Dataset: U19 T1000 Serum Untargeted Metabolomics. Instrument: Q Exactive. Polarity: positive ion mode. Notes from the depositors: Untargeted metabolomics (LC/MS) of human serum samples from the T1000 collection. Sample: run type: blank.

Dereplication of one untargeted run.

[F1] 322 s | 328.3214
m/z 57.070:15.1 [C4H9+] 67.055:13.7 [C5H7+] 69.070:17.2 [C5H9+] 71.086:8.9 [C5H11+] 81.070:23.1 [C6H9+] 83.086:16.4 [C6H11+] 85.065:9.5 [C5H9O+] 90.977:15.2 95.086:29.2 [C7H11+] 97.101:13.5 [C7H13+] 100.076:15.4 109.101:26.5 [C8H13+] 121.101:14.8 [C9H13+] 123.117:18.4 [C9H15+] 135.117:9.4 [C10H15+] 141.128:9.5 [C9H17O+] 154.073:9.6 220.935:10.0 233.036:11.5 234.040:19.1 249.222:12.3 284.258:11.7 [C17H34NO2+ (loss of C3H8)] 293.248:14.0 295.228:11.0 310.311:100.0 [C20H40NO+ (loss of H2O)] 311.294:12.1 [C20H39O2+ (loss of NH3)] 311.314:22.3 328.321:31.8 [precursor]
Annotation: The ion is C20H42NO2+. Confidence 0.99.

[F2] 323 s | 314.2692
m/z 69.070:13.7 [C5H9+] 81.070:10.1 [C6H9+] 83.086:8.9 [C6H11+] 95.086:22.7 [C7H11+] 97.101:6.1 [C7H13+] 107.086:7.9 [C8H11+] 109.101:63.4 [C8H13+] 111.081:8.3 [C7H11O+] 111.117:7.0 [C8H15+] 121.101:12.1 [C9H13+] 123.117:16.8 [C9H15+] 135.117:9.3 [C10H15+] 137.096:21.0 [C9H13O+] 137.133:10.5 [C10H17+] 139.112:9.7 [C9H15O+] 149.060:22.1 149.133:28.1 [C11H17+] 151.148:9.9 [C11H19+] 155.107:8.2 [C9H15O2+] 165.164:7.6 [C12H21+] 203.180:10.4 [C15H23+] 233.227:19.1 [C17H29+ (loss of CH7NO3)] 243.211:9.4 [C18H27+ (loss of H9NO3)] 261.222:16.7 [C18H29O+ (loss of 2 H2O + NH3)] 279.232:100.0 [C18H31O2+ (loss of H2O + NH3)] 280.235:22.5 297.243:49.0 [C18H33O3+ (loss of NH3)] 298.246:11.4
Annotation: The ion is C18H36NO3+. Confidence 1.00.

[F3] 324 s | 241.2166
m/z 55.055:30.7 [C4H7+] 57.070:48.6 [C4H9+] 69.070:100.0 [C5H9+] 71.049:23.5 [C4H7O+] 71.086:24.5 [C5H11+] 73.040:61.3 74.024:19.9 81.070:44.4 [C6H9+] 83.086:72.7 [C6H11+] 85.065:22.4 [C5H9O+] 95.086:80.8 [C7H11+] 97.101:57.2 [C7H13+] 99.081:32.1 [C6H11O+] 100.112:22.8 106.951:24.6 107.086:23.9 [C8H11+] 109.101:55.8 [C8H13+] 111.117:30.8 [C8H15+] 121.101:29.2 [C9H13+] 123.117:48.1 [C9H15+] 135.117:30.9 137.133:19.1 [C10H17+] 149.133:23.6 159.969:19.4 165.164:19.0 [C12H21+ (loss of C3H8O2)] 198.222:34.4 205.196:28.5 [C15H25+ (loss of 2 H2O)] 241.216:77.9 [precursor]
Annotation: The ion is C15H29O2+. Confidence 0.99.

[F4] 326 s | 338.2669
m/z 55.055:11.2 [C4H7+] 57.070:31.6 [C4H9+] 69.070:28.0 [C5H9+] 71.086:20.2 [C5H11+] 74.097:29.2 [C4H12N+] 81.070:27.0 [C6H9+] 83.086:27.1 [C6H11+] 93.070:13.5 [C7H9+] 95.086:44.8 [C7H11+] 97.065:12.1 [C6H9O+] 97.101:19.7 [C7H13+] 107.086:19.6 [C8H11+] 109.101:58.1 [C8H13+] 119.086:10.4 [C9H11+] 121.101:35.1 [C9H13+] 123.081:48.6 123.117:33.7 [C9H15+] 125.097:10.7 [C8H13O+] 135.117:14.3 [C10H15+] 137.097:16.2 [C9H13O+] 137.133:13.6 [C10H17+] 147.117:13.6 [C11H15+] 149.133:26.5 [C11H17+] 249.258:15.0 [C18H33+ (loss of H4NNaO3)] 263.201:39.9 303.232:21.0 321.243:21.4 338.267:100.0 [precursor]
Annotation: The ion is C18H37NNaO3+. This ion alone may not settle the call. Confidence 0.94.

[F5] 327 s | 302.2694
m/z 57.070:5.5 [C4H9+] 72.045:13.4 [C3H6NO+] 212.238:11.3 [C14H30N+ (loss of C3H6O3)] 240.232:100.0 [C15H30NO+ (loss of C2H6O2)] 241.236:16.2 274.274:9.2 [C16H36NO2+ (loss of CO)]
Annotation: Likely formula C17H35NO3 ([M+H]+, ion C17H36NO3+). Confidence 0.90.

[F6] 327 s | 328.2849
m/z 55.055:15.6 [C4H7+] 57.070:58.2 [C4H9+] 67.055:34.3 [C5H7+] 69.070:31.6 [C5H9+] 71.050:64.8 [C4H7O+] 81.070:67.4 [C6H9+] 83.086:44.1 [C6H11+] 85.065:28.7 [C5H9O+] 90.977:18.0 93.070:18.1 [C7H9+] 95.086:100.0 [C7H11+] 97.065:16.9 [C6H9O+] 97.101:34.4 [C7H13+] 99.081:61.5 [C6H11O+] 101.060:16.8 [C5H9O2+] 109.101:87.0 [C8H13+] 121.102:38.8 [C9H13+] 123.117:51.0 [C9H15+] 125.096:15.0 [C8H13O+] 135.117:28.0 [C10H15+] 137.133:20.0 [C10H17+] 149.133:18.6 [C11H17+] 193.160:24.3 285.131:23.5 293.247:15.6 [C19H33O2+ (loss of H2O + NH3)] 293.285:20.4 310.310:28.0 311.295:48.7
Annotation: The ion is C19H38NO3+. Confidence 1.00.

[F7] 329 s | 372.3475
m/z 55.055:29.3 [C4H7+] 57.070:46.0 [C4H9+] 67.055:27.9 [C5H7+] 69.070:83.9 [C5H9+] 71.086:32.4 [C5H11+] 81.070:67.7 [C6H9+] 83.086:95.1 [C6H11+] 85.101:15.1 [C6H13+] 95.086:67.6 [C7H11+] 97.065:12.5 [C6H9O+] 97.101:100.0 [C7H13+] 107.086:14.8 [C8H11+] 109.101:45.4 [C8H13+] 111.117:47.5 [C8H15+] 119.086:13.4 121.101:25.7 [C9H13+] 123.117:25.5 [C9H15+] 125.133:17.5 [C9H17+] 133.102:19.6 135.117:21.8 [C10H15+] 147.117:17.8 149.133:14.3 [C11H17+] 161.133:16.7 175.149:16.2 301.289:23.5 319.300:46.2 336.326:28.4 354.337:25.0
Annotation: Level 3: related to FA 22:1 amide, with +H2O2 (+34.0055 Da). (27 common, 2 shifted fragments) Ion C22H46NO3+, neutral C22H45NO3. The formula is firmer than the structure.

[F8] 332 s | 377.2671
m/z 57.070:3.3 [C4H9+] 62.982:3.5 69.070:3.2 [C5H9+] 71.086:3.6 [C5H11+] 74.097:3.7 81.070:5.3 [C6H9+] 89.060:5.8 90.977:3.7 95.086:8.8 [C7H11+] 97.065:4.7 [C6H9O+] 100.076:8.0 105.034:8.1 [C7H5O+] 109.101:5.2 [C8H13+] 111.006:3.3 [C3H4NaO3+] 123.081:8.9 133.086:6.5 149.024:5.3 151.097:6.6 [C6H15O4+] 163.076:23.7 [C10H11O2+] 195.124:3.7 211.206:14.9 [C14H27O+] 289.251:40.3 [C18H34NaO+ (loss of C3H4O3)] 290.254:9.3 315.266:10.9 [C20H36NaO+ (loss of CH2O3)] 337.284:9.6 359.256:25.0 [C21H36NaO3+ (loss of H2O)] 360.260:6.7 377.267:100.0 [precursor]
Annotation: Likely formula C21H38O4 ([M+Na]+, ion C21H38NaO4+). Confidence 0.96.

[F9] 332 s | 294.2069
m/z 57.070:23.5 [C4H9+] 90.977:19.5 158.964:8.5 161.096:31.3 [C11H13O+] 165.055:14.0 [C9H9O3+] 175.112:7.5 [C12H15O+] 179.107:5.7 [C11H15O2+] 203.107:40.5 204.110:5.7 221.118:100.0 [C13H17O3+ (loss of C4H11N)] 222.121:14.1
Annotation: The ion is C17H28NO3+. Confidence 1.00.

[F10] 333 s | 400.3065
m/z 57.070:38.0 [C4H9+] 74.097:7.7 89.060:43.7 93.070:5.6 [C7H9+] 95.086:5.9 [C7H11+] 109.101:5.6 [C8H13+] 121.065:52.2 [C8H9O+] 133.086:18.0 147.081:4.3 [C10H11O+] 165.091:32.2 [C10H13O2+] 177.113:4.9 209.118:7.7 [C12H17O3+] 271.154:100.0 [C14H23O5+] 272.158:18.0 283.264:12.6 [C18H35O2+] 296.295:5.0 [C19H38NO+] 383.280:8.7 [C22H39O5+ (loss of NH3)]
Annotation: The ion is C22H42NO5+. Class: Benzene and substituted derivatives. Confidence 1.00.

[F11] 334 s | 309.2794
m/z 55.055:4.8 [C4H7+] 57.070:6.7 [C4H9+] 67.055:6.6 [C5H7+] 69.070:15.5 [C5H9+] 81.070:13.7 [C6H9+] 83.086:17.0 [C6H11+] 85.065:11.1 [C5H9O+] 95.086:34.9 [C7H11+] 97.101:7.4 [C7H13+] 107.086:10.8 [C8H11+] 109.101:100.0 [C8H13+] 110.105:7.7 111.117:6.6 [C8H15+] 121.102:8.8 [C9H13+] 123.117:22.4 [C9H15+] 135.117:6.8 [C10H15+] 137.133:11.2 [C10H17+] 149.133:21.4 [C11H17+] 151.148:19.1 [C11H19+] 163.148:6.6 [C12H19+] 177.164:5.5 [C13H21+] 268.300:7.0
Annotation: The ion is C20H37O2+. Confidence 1.00.

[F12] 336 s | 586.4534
m/z 87.044:6.3 [C4H7O2+] 89.060:100.0 [C4H9O2+] 123.081:4.7 133.086:64.4 [C6H13O3+] 177.112:10.7 [C8H17O4+] 415.254:10.9 [C18H39O10+] 518.373:4.1
Annotation: Likely formula C29H60O10 ([M+NH4]+, ion C29H64NO10+). Confidence 0.94.
Candidates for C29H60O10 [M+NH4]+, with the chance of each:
CCCCCCCCCCCOCCOCCOCCOCCOCCOCCOCCOCCOCCO (0.17)
CCCCCCCCCC(C)OCCOCCOCCOCCOCCOCCOCCOCCOCCO (in silico) (0.05)
not listed (0.78)
